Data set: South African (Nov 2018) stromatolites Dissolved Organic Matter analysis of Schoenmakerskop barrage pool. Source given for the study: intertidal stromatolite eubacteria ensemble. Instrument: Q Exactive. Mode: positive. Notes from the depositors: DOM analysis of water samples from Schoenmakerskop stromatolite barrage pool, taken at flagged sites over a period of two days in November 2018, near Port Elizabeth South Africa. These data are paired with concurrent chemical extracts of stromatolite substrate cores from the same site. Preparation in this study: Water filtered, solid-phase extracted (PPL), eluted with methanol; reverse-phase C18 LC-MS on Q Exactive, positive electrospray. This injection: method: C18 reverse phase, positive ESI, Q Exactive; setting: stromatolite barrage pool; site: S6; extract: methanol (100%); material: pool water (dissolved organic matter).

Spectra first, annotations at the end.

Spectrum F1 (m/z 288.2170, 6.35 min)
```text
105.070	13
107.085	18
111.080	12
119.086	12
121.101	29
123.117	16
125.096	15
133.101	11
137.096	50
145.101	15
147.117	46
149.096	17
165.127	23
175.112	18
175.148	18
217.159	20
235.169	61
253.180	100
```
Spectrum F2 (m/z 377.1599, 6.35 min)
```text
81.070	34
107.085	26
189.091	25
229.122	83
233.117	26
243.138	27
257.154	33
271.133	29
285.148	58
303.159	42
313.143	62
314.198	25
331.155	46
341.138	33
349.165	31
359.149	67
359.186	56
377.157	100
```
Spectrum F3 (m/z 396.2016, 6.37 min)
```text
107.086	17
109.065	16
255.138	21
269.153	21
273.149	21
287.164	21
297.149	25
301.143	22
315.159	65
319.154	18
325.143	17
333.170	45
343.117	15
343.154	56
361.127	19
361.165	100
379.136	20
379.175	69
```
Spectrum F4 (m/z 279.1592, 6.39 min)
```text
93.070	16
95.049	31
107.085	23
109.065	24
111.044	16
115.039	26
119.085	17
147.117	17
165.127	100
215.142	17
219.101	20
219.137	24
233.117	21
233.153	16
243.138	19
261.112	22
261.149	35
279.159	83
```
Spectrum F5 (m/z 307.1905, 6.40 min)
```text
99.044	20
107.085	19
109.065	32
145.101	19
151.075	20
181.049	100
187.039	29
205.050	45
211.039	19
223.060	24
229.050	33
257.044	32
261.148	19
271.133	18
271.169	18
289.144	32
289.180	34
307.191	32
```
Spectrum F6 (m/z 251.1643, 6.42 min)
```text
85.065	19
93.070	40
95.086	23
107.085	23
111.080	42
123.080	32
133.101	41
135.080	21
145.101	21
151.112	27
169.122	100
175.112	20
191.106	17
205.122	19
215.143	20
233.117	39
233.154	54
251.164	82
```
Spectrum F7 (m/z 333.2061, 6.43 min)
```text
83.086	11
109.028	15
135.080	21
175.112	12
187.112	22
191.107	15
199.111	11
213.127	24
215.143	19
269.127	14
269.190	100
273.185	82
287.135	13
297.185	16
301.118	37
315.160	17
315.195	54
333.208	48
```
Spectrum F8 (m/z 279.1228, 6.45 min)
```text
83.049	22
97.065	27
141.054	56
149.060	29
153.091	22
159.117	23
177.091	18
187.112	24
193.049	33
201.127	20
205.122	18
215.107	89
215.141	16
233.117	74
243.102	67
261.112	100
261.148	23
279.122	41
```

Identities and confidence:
F1 (288.2170): The ion is C15H30NO4+.
Peak assignments: 105.070 C8H9+ (loss of C7H21NO4) | 107.085 C8H11+ (loss of C7H19NO4) | 111.080 C7H11O+ (loss of C8H19NO3) | 119.086 C9H11+ (loss of C6H19NO4) | 123.117 C9H15+ (loss of C6H15NO4) | 125.096 C8H13O+ (loss of C7H17NO3) | 137.096 C9H13O+ (loss of C6H17NO3) | 145.101 C11H13+ (loss of C4H17NO4) | 147.117 C11H15+ (loss of C4H15NO4) | 149.096 C10H13O+ (loss of C5H17NO3) | 175.112 C12H15O+ (loss of C3H15NO3) | 175.148 C13H19+ (loss of C2H11NO4) | 217.159 C15H21O+ (loss of H9NO3) | 235.169 C15H23O2+ (loss of 2 H2O + NH3) | 253.180 C15H25O3+ (loss of H2O + NH3)
F2 (377.1599): The ion is C20H25O7+.
Peak assignments: 81.070 C6H9+ | 107.085 C8H11+ | 189.091 C12H13O2+ (loss of C8H12O5) | 229.122 C15H17O2+ (loss of C5H8O5) | 233.117 C14H17O3+ (loss of C6H8O4) | 243.138 C16H19O2+ (loss of C4H6O5) | 257.154 C17H21O2+ (loss of C3H4O5) | 271.133 C17H19O3+ (loss of C3H6O4) | 285.148 C18H21O3+ (loss of C2H4O4) | 303.159 C18H23O4+ (loss of C2H2O3) | 313.143 C19H21O4+ (loss of CH2O2 + H2O) | 331.155 C19H23O5+ (loss of CH2O2) | 341.138 C20H21O5+ (loss of 2 H2O) | 349.165 C19H25O6+ (loss of CO) | 359.149 C20H23O6+ (loss of H2O) | 377.157 C20H25O7+ precursor
F3 (396.2016): Likely formula C20H26O7 ([M+NH4]+, ion C20H30NO7+).
Peak assignments: 107.086 C8H11+ | 109.065 C7H9O+ | 255.138 C17H19O2+ (loss of C3H11NO5) | 269.153 C18H21O2+ (loss of C2H9NO5) | 273.149 C17H21O3+ (loss of C3H9NO4) | 287.164 C18H23O3+ (loss of C2H7NO4) | 297.149 C19H21O3+ (loss of CH9NO4) | 301.143 C18H21O4+ (loss of C2H9NO3) | 315.159 C19H23O4+ (loss of CH7NO3) | 319.154 C18H23O5+ (loss of C2H7NO2) | 325.143 C20H21O4+ (loss of H9NO3) | 333.170 C19H25O5+ (loss of CH5NO2) | 343.154 C20H23O5+ (loss of 2 H2O + NH3) | 361.165 C20H25O6+ (loss of H2O + NH3) | 379.175 C20H27O7+ (loss of NH3)
F4 (279.1592): The ion is C16H23O4+.
Peak assignments: 93.070 C7H9+ (loss of C9H14O4) | 95.049 C6H7O+ (loss of C10H16O3) | 107.085 C8H11+ (loss of C8H12O4) | 109.065 C7H9O+ (loss of C9H14O3) | 111.044 C6H7O2+ (loss of C10H16O2) | 115.039 C5H7O3+ (loss of C11H16O) | 119.085 C9H11+ (loss of C7H12O4) | 147.117 C11H15+ (loss of C5H8O4) | 165.127 C11H17O+ (loss of C5H6O3) | 215.142 C15H19O+ (loss of CH2O2 + H2O) | 219.101 C13H15O3+ (loss of C3H8O) | 219.137 C14H19O2+ (loss of C2H4O2) | 233.117 C14H17O3+ (loss of C2H6O) | 233.153 C15H21O2+ (loss of CH2O2) | 243.138 C16H19O2+ (loss of 2 H2O) | 261.149 C16H21O3+ (loss of H2O) | 279.159 C16H23O4+ precursor
F5 (307.1905): The ion is C18H27O4+.
Peak assignments: 99.044 C5H7O2+ | 107.085 C8H11+ | 109.065 C7H9O+ (loss of C11H18O3) | 145.101 C11H13+ (loss of C7H14O4) | 151.075 C9H11O2+ (loss of C9H16O2) | 181.049 C9H9O4+ (loss of C9H18) | 261.148 C16H21O3+ (loss of C2H6O) | 271.169 C18H23O2+ (loss of 2 H2O) | 289.180 C18H25O3+ (loss of H2O) | 307.191 C18H27O4+ precursor
F6 (251.1643): The ion is C15H23O3+.
Peak assignments: 85.065 C5H9O+ (loss of C10H14O2) | 93.070 C7H9+ (loss of C8H14O3) | 95.086 C7H11+ (loss of C8H12O3) | 107.085 C8H11+ (loss of C7H12O3) | 111.080 C7H11O+ (loss of C8H12O2) | 145.101 C11H13+ (loss of C4H10O3) | 151.112 C10H15O+ (loss of C5H8O2) | 169.122 C10H17O2+ (loss of C5H6O) | 175.112 C12H15O+ (loss of C3H8O2) | 191.106 C12H15O2+ (loss of C3H8O) | 205.122 C13H17O2+ (loss of C2H6O) | 215.143 C15H19O+ (loss of 2 H2O) | 233.154 C15H21O2+ (loss of H2O) | 251.164 C15H23O3+ precursor
F7 (333.2061): The ion is C20H29O4+.
Peak assignments: 83.086 C6H11+ | 109.028 C6H5O2+ | 175.112 C12H15O+ (loss of C8H14O3) | 187.112 C13H15O+ (loss of C7H14O3) | 191.107 C12H15O2+ (loss of C8H14O2) | 199.111 C14H15O+ (loss of C6H14O3) | 213.127 C15H17O+ (loss of C5H12O3) | 215.143 C15H19O+ (loss of C5H10O3) | 269.190 C19H25O+ (loss of CH2O2 + H2O) | 273.185 C18H25O2+ (loss of C2H4O2) | 297.185 C20H25O2+ (loss of 2 H2O) | 315.195 C20H27O3+ (loss of H2O) | 333.208 C20H29O4+ precursor
F8 (279.1228): The ion is C15H19O5+.
Peak assignments: 83.049 C5H7O+ (loss of C10H12O4) | 97.065 C6H9O+ (loss of C9H10O4) | 141.054 C7H9O3+ (loss of C8H10O2) | 149.060 C9H9O2+ (loss of C6H10O3) | 153.091 C9H13O2+ (loss of C6H6O3) | 159.117 C12H15+ (loss of C3H4O5) | 177.091 C11H13O2+ (loss of C4H6O3) | 187.112 C13H15O+ (loss of C2H4O4) | 193.049 C10H9O4+ (loss of C5H10O) | 201.127 C14H17O+ (loss of CH2O4) | 205.122 C13H17O2+ (loss of C2H2O3) | 215.107 C14H15O2+ (loss of CH2O2 + H2O) | 233.117 C14H17O3+ (loss of CH2O2) | 243.102 C15H15O3+ (loss of 2 H2O) | 261.112 C15H17O4+ (loss of H2O) | 279.122 C15H19O5+ precursor
